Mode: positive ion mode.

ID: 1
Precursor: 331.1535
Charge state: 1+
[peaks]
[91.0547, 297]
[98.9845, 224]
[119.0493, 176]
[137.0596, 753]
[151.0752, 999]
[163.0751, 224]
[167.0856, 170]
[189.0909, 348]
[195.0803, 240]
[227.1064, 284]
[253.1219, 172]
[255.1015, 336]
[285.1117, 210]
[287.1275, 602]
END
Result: Composition C19H23O5+; not identified further. Confidence 1.00. Energy setting: 27.5.
Peak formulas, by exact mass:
91.0547 C7H7+
119.0493 C8H7O+
137.0596 C8H9O2+ (loss of C11H14O3)
151.0752 C9H11O2+ (loss of C10H12O3)
163.0751 C10H11O2+ (loss of C9H12O3)
167.0856 C13H11+ (loss of C6H12O5)
189.0909 C12H13O2+ (loss of C7H10O3)
195.0803 C14H11O+ (loss of C5H12O4)
227.1064 C15H15O2+ (loss of C4H8O3)
253.1219 C17H17O2+ (loss of C2H6O3)
255.1015 C16H15O3+ (loss of C3H8O2)
285.1117 C17H17O4+ (loss of C2H6O)
287.1275 C17H19O4+ (loss of C2H4O)

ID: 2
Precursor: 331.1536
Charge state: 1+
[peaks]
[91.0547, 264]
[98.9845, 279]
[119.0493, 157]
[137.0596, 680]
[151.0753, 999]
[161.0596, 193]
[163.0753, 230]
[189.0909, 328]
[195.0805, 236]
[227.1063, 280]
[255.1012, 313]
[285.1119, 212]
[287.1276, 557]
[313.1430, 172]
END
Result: Composition C19H23O5+; not identified further. Confidence 1.00. Energy setting: 27.5.
Peak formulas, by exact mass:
91.0547 C7H7+
119.0493 C8H7O+
137.0596 C8H9O2+ (loss of C11H14O3)
151.0753 C9H11O2+ (loss of C10H12O3)
161.0596 C10H9O2+ (loss of C9H14O3)
163.0753 C10H11O2+ (loss of C9H12O3)
189.0909 C12H13O2+ (loss of C7H10O3)
195.0805 C14H11O+ (loss of C5H12O4)
227.1063 C15H15O2+ (loss of C4H8O3)
255.1012 C16H15O3+ (loss of C3H8O2)
285.1119 C17H17O4+ (loss of C2H6O)
287.1276 C17H19O4+ (loss of C2H4O)
313.1430 C19H21O4+ (loss of H2O)

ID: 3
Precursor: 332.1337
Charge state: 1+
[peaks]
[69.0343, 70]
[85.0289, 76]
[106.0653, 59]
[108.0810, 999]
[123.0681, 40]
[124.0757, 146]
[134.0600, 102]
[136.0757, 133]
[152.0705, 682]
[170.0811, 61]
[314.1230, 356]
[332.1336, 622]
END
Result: Composition C14H22NO8+; not identified further. Confidence 1.00. Energy setting: 27.5.
Peak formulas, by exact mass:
69.0343 C4H5O+
85.0289 C4H5O2+
106.0653 C7H8N+
108.0810 C7H10N+
124.0757 C7H10NO+
134.0600 C8H8NO+ (loss of C6H14O7)
136.0757 C8H10NO+ (loss of C6H12O7)
152.0705 C8H10NO2+ (loss of C6H12O6)
170.0811 C8H12NO3+ (loss of C6H10O5)
314.1230 C14H20NO7+ (loss of H2O)
332.1336 C14H22NO8+ precursor

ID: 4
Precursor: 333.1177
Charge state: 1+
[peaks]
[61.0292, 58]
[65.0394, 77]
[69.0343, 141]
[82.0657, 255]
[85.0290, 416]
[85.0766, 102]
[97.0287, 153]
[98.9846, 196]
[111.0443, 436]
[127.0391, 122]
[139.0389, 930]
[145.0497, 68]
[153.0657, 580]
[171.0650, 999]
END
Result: Ion C14H21O9+, likely [M+H]+ of C14H20O9; structure open. Confidence 0.96. Energy setting: 27.5.
Possible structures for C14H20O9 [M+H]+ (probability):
Koaburaside, COc1cc(OC2OC(CO)C(O)C(O)C2O)cc(OC)c1O (7%)
Leonuriside A, COc1cc(O)cc(OC)c1OC1OC(CO)C(O)C(O)C1O (3%)
not listed (90%)
Peak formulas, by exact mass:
61.0292 C2H5O2+
65.0394 C5H5+
69.0343 C4H5O+
85.0290 C4H5O2+
97.0287 C5H5O2+
111.0443 C6H7O2+
127.0391 C6H7O3+
139.0389 C7H7O3+ (loss of C7H14O6)
145.0497 C6H9O4+ (loss of C8H12O5)
171.0650 C8H11O4+ (loss of C6H10O5)

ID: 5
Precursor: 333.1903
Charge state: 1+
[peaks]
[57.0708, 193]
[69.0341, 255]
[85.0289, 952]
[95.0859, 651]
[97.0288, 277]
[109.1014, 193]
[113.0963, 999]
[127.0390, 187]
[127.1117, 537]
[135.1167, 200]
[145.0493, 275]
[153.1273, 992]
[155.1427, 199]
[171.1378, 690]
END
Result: Composition C16H29O7+; not identified further. Confidence 1.00. Energy setting: 27.5.
Peak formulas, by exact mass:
57.0708 C4H9+
69.0341 C4H5O+
85.0289 C4H5O2+
95.0859 C7H11+
97.0288 C5H5O2+
109.1014 C8H13+
113.0963 C7H13O+
127.0390 C6H7O3+
127.1117 C8H15O+
135.1167 C10H15+ (loss of C6H14O7)
145.0493 C6H9O4+ (loss of C10H20O3)
153.1273 C10H17O+ (loss of C6H12O6)
155.1427 C10H19O+ (loss of C6H10O6)
171.1378 C10H19O2+ (loss of C6H10O5)

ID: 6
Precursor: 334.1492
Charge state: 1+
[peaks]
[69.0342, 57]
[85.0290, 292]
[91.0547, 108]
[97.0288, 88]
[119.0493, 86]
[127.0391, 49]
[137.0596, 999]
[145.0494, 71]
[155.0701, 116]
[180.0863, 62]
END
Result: Ion C14H24NO8+, likely [M+NH4]+ of C14H20O8; structure open. Class: Organooxygen compounds. Confidence 0.99. Energy setting: 27.5.
Possible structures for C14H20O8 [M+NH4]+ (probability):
2-Hydroxy-4-(2-hydroxyethyl)phenyl-beta-D-glucopyranoside, OCCc1ccc(OC2OC(CO)C(O)C(O)C2O)c(O)c1 (20%)
Cimidahurinine, OCCc1ccc(O)c(OC2OC(CO)C(O)C(O)C2O)c1 (9%)
not listed (71%)
Peak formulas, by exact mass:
69.0342 C4H5O+
85.0290 C4H5O2+
91.0547 C7H7+
97.0288 C5H5O2+
119.0493 C8H7O+
127.0391 C6H7O3+
137.0596 C8H9O2+ (loss of C6H15NO6)
145.0494 C6H9O4+ (loss of C8H15NO4)
155.0701 C8H11O3+ (loss of C6H13NO5)
180.0863 C6H14NO5+ (loss of C8H10O3)

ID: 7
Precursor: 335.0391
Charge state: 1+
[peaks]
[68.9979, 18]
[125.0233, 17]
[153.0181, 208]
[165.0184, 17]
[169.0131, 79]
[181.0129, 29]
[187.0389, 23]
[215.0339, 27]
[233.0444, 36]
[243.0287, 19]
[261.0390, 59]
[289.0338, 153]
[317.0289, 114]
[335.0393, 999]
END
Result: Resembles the [M+H]+ spectrum of Gossypetin (O=c1c(O)c(-c2ccc(O)c(O)c2)oc2c(O)c(O)cc(O)c12, m/z 319.0448); the precursor differs by +O. Likely C15H10O9, observed as [M+H]+. Likely change: an extra oxygen (hydroxylated or oxidized form). Treat the relationship as a lead only. Energy setting: 27.5.
Peak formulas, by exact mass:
68.9979 C3HO2+
125.0233 C6H5O3+
153.0181 C7H5O4+ (loss of C8H6O5)
165.0184 C8H5O4+ (loss of C7H6O5)
169.0131 C7H5O5+ (loss of C8H6O4)
181.0129 C8H5O5+ (loss of C7H6O4)
187.0389 C11H7O3+ (loss of C4H4O6)
215.0339 C12H7O4+ (loss of C3H4O5)
233.0444 C12H9O5+ (loss of C3H2O4)
243.0287 C13H7O5+ (loss of C2H4O4)
261.0390 C13H9O6+ (loss of C2H2O3)
289.0338 C14H9O7+ (loss of CH2O2)
317.0289 C15H9O8+ (loss of H2O)
335.0393 C15H11O9+ precursor

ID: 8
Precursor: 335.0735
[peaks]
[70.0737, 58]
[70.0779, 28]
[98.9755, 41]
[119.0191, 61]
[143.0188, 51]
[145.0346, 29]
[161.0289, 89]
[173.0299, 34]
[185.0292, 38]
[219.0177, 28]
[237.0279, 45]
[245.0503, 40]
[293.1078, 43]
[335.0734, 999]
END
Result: Not annotated. Energy setting: 27.5.

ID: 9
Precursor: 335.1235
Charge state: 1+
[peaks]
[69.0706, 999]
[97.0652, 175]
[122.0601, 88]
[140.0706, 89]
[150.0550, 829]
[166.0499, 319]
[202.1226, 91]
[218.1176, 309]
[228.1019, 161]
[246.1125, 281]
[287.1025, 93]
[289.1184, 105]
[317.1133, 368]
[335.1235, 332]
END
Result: Composition C16H19N2O6+; not identified further. Confidence 0.95. Energy setting: 27.5.
Peak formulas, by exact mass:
69.0706 C5H9+
97.0652 C6H9O+
122.0601 C7H8NO+
140.0706 C7H10NO2+ (loss of C9H9NO4)
150.0550 C8H8NO2+ (loss of C8H11NO4)
166.0499 C8H8NO3+ (loss of C8H11NO3)
202.1226 C13H16NO+ (loss of C3H3NO5)
218.1176 C13H16NO2+ (loss of C3H3NO4)
228.1019 C14H14NO2+ (loss of C2H5NO4)
246.1125 C14H16NO3+ (loss of C2H3NO3)
287.1025 C15H15N2O4+ (loss of CH4O2)
289.1184 C15H17N2O4+ (loss of CH2O2)
317.1133 C16H17N2O5+ (loss of H2O)
335.1235 C16H19N2O6+ precursor

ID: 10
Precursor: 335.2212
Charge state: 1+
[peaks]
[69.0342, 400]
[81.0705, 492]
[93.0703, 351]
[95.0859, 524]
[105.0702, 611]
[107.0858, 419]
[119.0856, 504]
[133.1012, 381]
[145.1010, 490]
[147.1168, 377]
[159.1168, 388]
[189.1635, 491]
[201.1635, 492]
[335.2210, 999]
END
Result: Composition C20H31O4+; not identified further. Confidence 0.99. Energy setting: 27.5.
Peak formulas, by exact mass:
69.0342 C4H5O+
81.0705 C6H9+
93.0703 C7H9+
95.0859 C7H11+
105.0702 C8H9+
107.0858 C8H11+
119.0856 C9H11+
133.1012 C10H13+
145.1010 C11H13+ (loss of C9H18O4)
147.1168 C11H15+ (loss of C9H16O4)
159.1168 C12H15+ (loss of C8H16O4)
189.1635 C14H21+ (loss of C6H10O4)
201.1635 C15H21+ (loss of C5H10O4)
335.2210 C20H31O4+ precursor

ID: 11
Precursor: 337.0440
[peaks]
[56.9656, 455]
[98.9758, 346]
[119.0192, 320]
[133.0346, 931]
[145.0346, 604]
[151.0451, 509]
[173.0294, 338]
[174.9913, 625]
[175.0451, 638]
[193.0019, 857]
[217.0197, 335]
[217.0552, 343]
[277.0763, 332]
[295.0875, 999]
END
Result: Unassigned. Energy setting: 27.5.

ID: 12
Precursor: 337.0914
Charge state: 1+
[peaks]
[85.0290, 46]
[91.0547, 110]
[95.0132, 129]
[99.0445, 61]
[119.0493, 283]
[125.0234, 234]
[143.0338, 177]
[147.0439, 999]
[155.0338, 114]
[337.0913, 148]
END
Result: Composition C16H17O8+; not identified further. Class: Cinnamic acids and derivatives. Confidence 0.98. Energy setting: 27.5.
Peak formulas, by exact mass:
85.0290 C4H5O2+
91.0547 C7H7+
95.0132 C5H3O2+
99.0445 C5H7O2+
119.0493 C8H7O+
125.0234 C6H5O3+
143.0338 C6H7O4+ (loss of C10H10O4)
147.0439 C9H7O2+ (loss of C7H10O6)
155.0338 C7H7O4+ (loss of C9H10O4)
337.0913 C16H17O8+ precursor
